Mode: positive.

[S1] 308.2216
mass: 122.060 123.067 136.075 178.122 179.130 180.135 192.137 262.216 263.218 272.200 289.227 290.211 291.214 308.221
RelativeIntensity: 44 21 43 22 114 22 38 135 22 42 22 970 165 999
assignment: [C7H8NO+] - [C8H10NO+] - [C11H17NO+•] - - [C17H28NO+] - [C18H26NO+] - [C18H28NO2+] - [precursor]
Interpretation: Ion C18H30NO3+, likely [M+H]+ of C18H29NO3; structure open. Class: Pyridines and derivatives. It comes off at 259 s.

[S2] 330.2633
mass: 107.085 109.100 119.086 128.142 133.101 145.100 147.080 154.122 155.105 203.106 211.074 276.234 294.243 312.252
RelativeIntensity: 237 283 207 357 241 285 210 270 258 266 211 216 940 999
assignment: [C8H11+] [C8H13+] [C9H11+] [C8H18N+] - [C11H13+] [C10H11O+] [C9H16NO+] [C9H15O2+] - - - - [C18H34NO3+]
Interpretation: The ion is C18H36NO4+. It comes off at 260 s.
Structure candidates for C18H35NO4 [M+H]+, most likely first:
- CC1NC(CCCCCCCCCC(O)CC(=O)O)CCC1O (14%)
- CC(O)C1CCC(CCCCCCCCCC(O)CC(=O)O)N1 (4%)
- something else (82%)

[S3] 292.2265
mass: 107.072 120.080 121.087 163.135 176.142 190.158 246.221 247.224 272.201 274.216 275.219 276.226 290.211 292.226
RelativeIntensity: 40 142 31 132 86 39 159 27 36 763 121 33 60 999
assignment: - [C8H10N+] - [C11H17N+•] [C12H18N+] [C13H20N+] [C17H28N+] - - [C18H28NO+] - - - [precursor]
Interpretation: Ion C18H30NO2+, likely [M+H]+ of C18H29NO2; structure open. It comes off at 263 s.

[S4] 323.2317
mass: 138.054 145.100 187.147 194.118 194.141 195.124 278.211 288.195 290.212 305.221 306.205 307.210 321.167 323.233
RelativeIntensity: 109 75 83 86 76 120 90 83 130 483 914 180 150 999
assignment: [C7H8NO2+] [C11H13+] [C14H19+] - - [C11H17NO2+•] [C17H28NO2+] [C18H26NO2+] - [C18H29N2O2+] [C18H28NO3+] - - [precursor]
Interpretation: Ion C18H31N2O3+, likely [M+H]+ of C18H30N2O3; structure open. It comes off at 264 s.

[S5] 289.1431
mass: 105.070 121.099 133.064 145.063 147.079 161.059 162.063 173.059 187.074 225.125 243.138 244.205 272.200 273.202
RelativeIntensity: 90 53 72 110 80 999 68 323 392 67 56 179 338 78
assignment: - - [C9H9O+] [C10H9O+] [C10H11O+] [C10H9O2+] - [C11H9O2+] [C12H11O2+] [C16H17O+] [C16H19O2+] - - -
Interpretation: Ion C17H21O4+, likely [M+H]+ of C17H20O4; structure open. Class: Prenol lipids. It comes off at 284 s.
Structure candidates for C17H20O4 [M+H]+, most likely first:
- CC1(C(=O)O)CCCC2(C)c3ccc(O)cc3C(=O)CC12 (43%)
- CC1(C(=O)O)CCCC2(C)c3cc(O)ccc3C(=O)CC12 (in silico) (3%)
- something else (54%)

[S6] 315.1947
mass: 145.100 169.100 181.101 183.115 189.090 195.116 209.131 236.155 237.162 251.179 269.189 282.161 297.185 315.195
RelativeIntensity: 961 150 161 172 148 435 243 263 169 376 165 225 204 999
assignment: [C11H13+] [C13H13+] [C14H13+] [C14H15+] [C12H13O2+] [C15H15+] [C16H17+] [C18H20+•] [C18H21+] [C19H23+] [C19H25O+] - - [precursor]
Interpretation: The ion is C20H27O3+. Class: Prenol lipids. It comes off at 286 s.

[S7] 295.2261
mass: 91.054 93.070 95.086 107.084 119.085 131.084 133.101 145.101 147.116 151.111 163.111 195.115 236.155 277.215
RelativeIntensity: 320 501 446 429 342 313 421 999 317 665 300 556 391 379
assignment: [C7H7+] [C7H9+] [C7H11+] [C8H11+] [C9H11+] [C10H11+] - [C11H13+] [C11H15+] [C10H15O+] [C11H15O+] - - [C18H29O2+]
Interpretation: The ion is C18H31O3+. It comes off at 287 s.

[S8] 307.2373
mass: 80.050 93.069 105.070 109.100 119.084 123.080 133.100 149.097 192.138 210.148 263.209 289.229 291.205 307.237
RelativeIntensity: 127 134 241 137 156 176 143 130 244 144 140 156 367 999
assignment: [C5H6N+] [C7H9+] [C8H9+] [C8H13+] - [C8H11O+] - - [C12H18NO+] [C12H20NO2+] [C16H27N2O+] - [C17H27N2O2+] [precursor]
Interpretation: Tentative composition C18H31N2O2+. It comes off at 291 s.

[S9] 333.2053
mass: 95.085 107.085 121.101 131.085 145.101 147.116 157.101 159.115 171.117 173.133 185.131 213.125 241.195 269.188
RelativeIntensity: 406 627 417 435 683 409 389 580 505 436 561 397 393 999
assignment: [C7H11+] [C8H11+] [C9H13+] [C10H11+] - [C11H15+] [C12H13+] [C12H15+] - - [C14H17+] - - [C19H25O+]
Interpretation: The ion is C20H29O4+. It comes off at 294 s.

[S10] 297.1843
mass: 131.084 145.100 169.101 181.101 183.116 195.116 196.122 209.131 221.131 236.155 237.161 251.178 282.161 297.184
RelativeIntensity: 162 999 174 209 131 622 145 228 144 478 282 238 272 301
assignment: [C10H11+] [C11H13+] [C13H13+] [C14H13+] [C14H15+] [C15H15+] - [C16H17+] [C17H17+] [C18H20+•] [C18H21+] [C19H23+] [C19H22O2+•] [precursor]
Interpretation: The ion is C20H25O2+. It comes off at 295 s.

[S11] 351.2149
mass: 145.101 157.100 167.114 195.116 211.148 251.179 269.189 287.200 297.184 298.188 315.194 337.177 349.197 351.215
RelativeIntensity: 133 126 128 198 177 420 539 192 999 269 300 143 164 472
assignment: [C11H13+] [C12H13+] - - - - [C19H25O+] [C19H27O2+] [C20H25O2+] - [C20H27O3+] - - [precursor]
Interpretation: Ion C20H31O5+, likely [M+H]+ of C20H30O5; structure open. It comes off at 296 s.

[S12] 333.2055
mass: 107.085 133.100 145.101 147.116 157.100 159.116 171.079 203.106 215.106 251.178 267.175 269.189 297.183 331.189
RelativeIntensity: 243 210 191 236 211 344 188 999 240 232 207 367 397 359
assignment: [C8H11+] - [C11H13+] [C11H15+] [C12H13+] [C12H15+] [C12H11O+] [C13H15O2+] [C14H15O2+] [C19H23+] - [C19H25O+] [C20H25O2+] -
Interpretation: The ion is C20H29O4+. It comes off at 296 s.

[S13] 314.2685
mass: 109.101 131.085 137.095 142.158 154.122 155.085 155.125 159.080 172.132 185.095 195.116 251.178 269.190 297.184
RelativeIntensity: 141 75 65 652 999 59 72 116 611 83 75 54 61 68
assignment: [C8H13+] [C10H11+] [C9H13O+] [C9H20N+] [C9H16NO+] - - - [C9H18NO2+] - - - - -
Interpretation: The ion is C18H36NO3+. It comes off at 297 s.

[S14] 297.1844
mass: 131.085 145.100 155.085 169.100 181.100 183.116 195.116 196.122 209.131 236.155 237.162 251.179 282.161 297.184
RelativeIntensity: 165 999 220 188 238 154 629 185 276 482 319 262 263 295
assignment: [C10H11+] [C11H13+] [C12H11+] [C13H13+] [C14H13+] [C14H15+] [C15H15+] - [C16H17+] [C18H20+•] [C18H21+] [C19H23+] [C19H22O2+•] [precursor]
Interpretation: The ion is C20H25O2+. It comes off at 297 s.

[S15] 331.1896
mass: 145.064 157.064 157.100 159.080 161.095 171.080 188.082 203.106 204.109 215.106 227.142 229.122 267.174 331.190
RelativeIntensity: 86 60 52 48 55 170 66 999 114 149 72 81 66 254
assignment: [C10H9O+] [C11H9O+] [C12H13+] [C11H11O+] [C11H13O+] [C12H11O+] - [C13H15O2+] - [C14H15O2+] [C16H19O+] [C15H17O2+] [C19H23O+] [precursor]
Interpretation: The ion is C20H27O4+. It comes off at 298 s.

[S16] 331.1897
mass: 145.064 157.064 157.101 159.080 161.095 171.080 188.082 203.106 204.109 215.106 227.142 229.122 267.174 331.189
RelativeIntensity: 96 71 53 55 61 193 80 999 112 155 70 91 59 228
assignment: [C10H9O+] [C11H9O+] [C12H13+] [C11H11O+] [C11H13O+] [C12H11O+] - [C13H15O2+] - [C14H15O2+] [C16H19O+] [C15H17O2+] [C19H23O+] [precursor]
Interpretation: The ion is C20H27O4+. It comes off at 298 s.

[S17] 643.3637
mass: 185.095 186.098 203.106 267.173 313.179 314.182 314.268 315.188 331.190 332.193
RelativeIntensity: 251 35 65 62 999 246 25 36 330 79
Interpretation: Unassigned. It comes off at 299 s.

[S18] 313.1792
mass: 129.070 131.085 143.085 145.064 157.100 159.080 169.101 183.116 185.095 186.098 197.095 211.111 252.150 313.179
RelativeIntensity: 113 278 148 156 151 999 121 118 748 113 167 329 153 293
assignment: - [C10H11+] [C11H11+] [C10H9O+] [C12H13+] [C11H11O+] [C13H13+] [C14H15+] [C13H13O+] - [C14H13O+] [C15H15O+] [C18H20O+•] [precursor]
Interpretation: The ion is C20H25O3+. Class: Prenol lipids. Possibly an in-source product of S17. It comes off at 300 s.

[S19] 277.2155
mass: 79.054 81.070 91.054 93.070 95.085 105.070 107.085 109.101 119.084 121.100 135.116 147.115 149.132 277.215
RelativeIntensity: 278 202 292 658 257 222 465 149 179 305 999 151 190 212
assignment: [C6H7+] [C6H9+] [C7H7+] [C7H9+] [C7H11+] [C8H9+] [C8H11+] [C8H13+] [C9H11+] [C9H13+] [C10H15+] [C11H15+] [C11H17+] [precursor]
Interpretation: The ion is C18H29O2+. It comes off at 305 s.

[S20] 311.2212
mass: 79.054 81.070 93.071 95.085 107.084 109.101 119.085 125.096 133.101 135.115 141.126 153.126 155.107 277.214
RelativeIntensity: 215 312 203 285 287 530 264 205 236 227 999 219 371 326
assignment: [C6H7+] [C6H9+] - [C7H11+] [C8H11+] [C8H13+] [C9H11+] [C8H13O+] - [C10H15+] [C9H17O+] [C10H17O+] [C9H15O2+] -
Interpretation: The ion is C18H31O4+. It comes off at 307 s.

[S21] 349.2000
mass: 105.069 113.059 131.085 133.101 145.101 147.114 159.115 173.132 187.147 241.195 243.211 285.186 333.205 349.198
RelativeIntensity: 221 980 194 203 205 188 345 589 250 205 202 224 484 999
assignment: [C8H9+] [C6H9O2+] [C10H11+] - [C11H13+] - [C12H15+] [C13H17+] [C14H19+] - - - - [precursor]
Interpretation: Ion C20H29O5+, likely [M+H]+ of C20H28O5; structure open. It comes off at 313 s.

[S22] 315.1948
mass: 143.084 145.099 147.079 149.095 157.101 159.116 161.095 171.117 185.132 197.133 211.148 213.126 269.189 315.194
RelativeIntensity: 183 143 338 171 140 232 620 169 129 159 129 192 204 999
assignment: [C11H11+] - [C10H11O+] [C10H13O+] [C12H13+] [C12H15+] [C11H13O+] [C13H15+] [C14H17+] - - [C15H17O+] [C19H25O+] [precursor]
Interpretation: The ion is C20H27O3+. Class: Prenol lipids. It comes off at 320 s.

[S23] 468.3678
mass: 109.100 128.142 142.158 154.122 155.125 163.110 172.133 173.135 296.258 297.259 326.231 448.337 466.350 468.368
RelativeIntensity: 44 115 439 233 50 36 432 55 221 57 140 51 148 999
assignment: [C8H13+] [C8H18N+] [C9H20N+] [C9H16NO+] - - [C9H18NO2+] - [C18H34NO2+] - [C18H32NO4+] - - [precursor]
Interpretation: Formula C27H49NO5 ([M+H]+), rings plus double bonds: 4. No structure assigned. It comes off at 320 s.

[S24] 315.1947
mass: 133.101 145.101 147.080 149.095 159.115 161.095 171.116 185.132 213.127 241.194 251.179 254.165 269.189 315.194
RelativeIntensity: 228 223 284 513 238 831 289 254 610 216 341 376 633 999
assignment: - [C11H13+] [C10H11O+] [C10H13O+] [C12H15+] [C11H13O+] [C13H15+] [C14H17+] [C15H17O+] [C18H25+] [C19H23+] [C18H22O+•] [C19H25O+] [precursor]
Interpretation: The ion is C20H27O3+. Class: Prenol lipids. It comes off at 321 s.

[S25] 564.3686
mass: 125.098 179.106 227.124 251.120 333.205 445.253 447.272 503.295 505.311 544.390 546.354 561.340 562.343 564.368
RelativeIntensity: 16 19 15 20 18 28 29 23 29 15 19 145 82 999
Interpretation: Unknown. It comes off at 324 s.

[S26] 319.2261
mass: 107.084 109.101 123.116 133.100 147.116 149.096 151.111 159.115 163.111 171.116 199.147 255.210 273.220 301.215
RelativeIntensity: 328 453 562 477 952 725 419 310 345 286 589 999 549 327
assignment: [C8H11+] [C8H13+] [C9H15+] - [C11H15+] [C10H13O+] [C10H15O+] [C12H15+] [C11H15O+] [C13H15+] [C15H19+] [C19H27+] [C19H29O+] [C20H29O2+]
Interpretation: The ion is C20H31O3+. Class: Prenol lipids. It comes off at 324 s.

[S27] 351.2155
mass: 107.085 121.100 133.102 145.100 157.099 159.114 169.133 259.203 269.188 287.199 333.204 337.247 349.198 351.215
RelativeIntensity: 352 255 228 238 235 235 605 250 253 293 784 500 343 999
assignment: [C8H11+] [C9H13+] - [C11H13+] [C12H13+] - - - [C19H25O+] [C19H27O2+] [C20H29O4+] - - [precursor]
Interpretation: The ion is C20H31O5+. It comes off at 325 s.

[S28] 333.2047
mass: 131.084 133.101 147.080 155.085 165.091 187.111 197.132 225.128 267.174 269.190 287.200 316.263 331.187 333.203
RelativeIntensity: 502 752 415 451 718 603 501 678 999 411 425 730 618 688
assignment: [C10H11+] - [C10H11O+] [C12H11+] [C10H13O2+] [C13H15O+] [C15H17+] - [C19H23O+] - [C19H27O2+] - - [precursor]
Interpretation: Ion C20H29O4+, likely [M+H]+ of C20H28O4; structure open. It comes off at 325 s.
Structure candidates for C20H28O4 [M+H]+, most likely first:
- CC(C)(O)c1ccc2c(c1)C(O)CC1C(C)(C(=O)O)CCCC21C (9%)
- CC(C)c1ccc2c(c1)C(OO)CC1C(C)(C(=O)O)CCCC21C (4%)
- C=C1CCC2C(C)(CO)C(O)CCC2(C)C1C=CC1=CCOC1=O (4%)
- something else (83%)

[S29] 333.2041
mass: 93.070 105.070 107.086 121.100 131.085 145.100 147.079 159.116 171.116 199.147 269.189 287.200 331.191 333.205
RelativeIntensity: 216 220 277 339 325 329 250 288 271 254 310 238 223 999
assignment: [C7H9+] [C8H9+] [C8H11+] [C9H13+] [C10H11+] [C11H13+] - [C12H15+] [C13H15+] - [C19H25O+] [C19H27O2+] - [precursor]
Interpretation: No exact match. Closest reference: 7-hydroxy-1,4a-dimethyl-9-oxo-7-propan-2-yl-2,3,4,4b,5,6,10,10a-octahydrophenanthrene-1-carboxylic acid, CC(C)C1(O)C=C2C(=O)CC3C(C)(C(=O)O)CCCC3(C)C2CC1 ([M+H-H2O]+ 317.2111), shifted by +15.9949 (+O). That gives C20H29O4+. The scaffold is a hypothesis. It comes off at 333 s.

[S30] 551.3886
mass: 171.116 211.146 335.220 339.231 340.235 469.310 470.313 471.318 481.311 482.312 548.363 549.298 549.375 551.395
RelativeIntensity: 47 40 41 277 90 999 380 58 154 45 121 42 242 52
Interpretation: Unknown. It comes off at 335 s.

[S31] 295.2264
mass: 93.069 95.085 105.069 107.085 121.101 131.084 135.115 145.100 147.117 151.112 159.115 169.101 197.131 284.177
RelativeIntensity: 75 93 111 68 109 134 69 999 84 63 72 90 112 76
assignment: [C7H9+] [C7H11+] [C8H9+] [C8H11+] [C9H13+] [C10H11+] - [C11H13+] [C11H15+] - [C12H15+] - [C15H17+] -
Interpretation: The ion is C18H31O3+. It comes off at 336 s.

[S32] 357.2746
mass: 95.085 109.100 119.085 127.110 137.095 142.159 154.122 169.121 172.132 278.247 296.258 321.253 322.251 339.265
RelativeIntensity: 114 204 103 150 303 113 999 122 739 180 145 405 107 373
assignment: [C7H11+] [C8H13+] [C9H11+] [C8H15O+] [C9H13O+] [C9H20N+] [C9H16NO+] [C10H17O2+] [C9H18NO2+] [C18H32NO+] [C18H34NO2+] [C19H33N2O2+] - -
Interpretation: Tentative composition C19H37N2O4+. It comes off at 336 s.

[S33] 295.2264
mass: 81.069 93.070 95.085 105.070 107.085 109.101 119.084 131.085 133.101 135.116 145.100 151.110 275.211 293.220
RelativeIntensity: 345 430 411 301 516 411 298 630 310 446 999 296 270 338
assignment: [C6H9+] [C7H9+] [C7H11+] [C8H9+] [C8H11+] [C8H13+] [C9H11+] [C10H11+] - [C10H15+] [C11H13+] [C10H15O+] - -
Interpretation: The ion is C18H31O3+. It comes off at 338 s.

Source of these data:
Sample origin: Mus musculus
MS platform: maXis
Preparation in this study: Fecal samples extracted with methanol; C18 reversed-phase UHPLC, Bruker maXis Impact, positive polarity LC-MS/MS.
Material: feces
Method: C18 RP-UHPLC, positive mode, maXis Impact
Extract: methanol
Project: SEED Mouse Fecal
Keywords: mouse, fecal, SEED
